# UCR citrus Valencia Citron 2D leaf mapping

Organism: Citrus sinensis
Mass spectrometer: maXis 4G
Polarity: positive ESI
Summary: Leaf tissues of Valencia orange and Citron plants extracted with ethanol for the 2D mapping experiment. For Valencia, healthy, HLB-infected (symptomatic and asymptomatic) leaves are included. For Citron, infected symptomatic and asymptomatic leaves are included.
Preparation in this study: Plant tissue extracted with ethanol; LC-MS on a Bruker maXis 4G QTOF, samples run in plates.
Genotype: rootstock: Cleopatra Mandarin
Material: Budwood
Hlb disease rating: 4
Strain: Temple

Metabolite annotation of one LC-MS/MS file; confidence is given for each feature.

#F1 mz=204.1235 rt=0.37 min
188.0921	100	C8H14NO4+ loss of CH4
146.0814	46	C6H12NO3+ loss of C3H6O
204.1253	41	C9H18NO4+ precursor
142.0872	23	C7H12NO2+ loss of C2H6O2
101.0231	12	C4H5O3+
157.0102	12
85.0294	12	C4H5O2+
129.0572	9
188.0533	7
129.0184	7
175.0225	6
145.0511	6
149.0040	5
186.0812	5
Call: The ion is C9H18NO4+.

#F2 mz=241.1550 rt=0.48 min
241.1549	100	C12H21N2O3+ precursor
164.0705	14	C9H10NO2+ loss of C3H11NO
196.0961	6
134.0600	3
223.1082	2
181.0959	2
128.1089	2
131.0501	1	C9H7O+
194.0807	1
224.1124	1
225.0397	1
165.0856	1
189.0590	1
181.0651	1
Call: The ion is C12H21N2O3+.

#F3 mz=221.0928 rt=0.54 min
175.0871	100	C10H11N2O+ loss of CH2O2
203.0821	63	C11H11N2O2+ loss of H2O
130.0651	54	C9H8N+ loss of C2H5NO3
158.0600	53	C10H8NO+ loss of CH5NO2
221.0939	47	C11H13N2O3+ precursor
157.0768	41	C10H9N2+ loss of CH2O2 + H2O
132.0450	26	C8H6NO+ loss of C3H7NO2
176.0887	10
131.0687	7
204.0860	6
186.0529	5
129.0562	4
148.0751	3
185.0723	3
Call: Ion C11H13N2O3+, likely [M+H]+ of C11H12N2O3; structure open.
Ranked candidates for C11H12N2O3 [M+H]+: 0.38 Oxindolylalanine, NC(CC1C(=O)Nc2ccccc21)C(=O)O; 0.06 2-amino-3-(3-hydroxyindol-3-yl)propanoic acid, NC(CC1(O)C=Nc2ccccc21)C(=O)O; 0.04 O=CC1CC2(O)c3ccccc3NC2(O)N1; 0.52 none of these
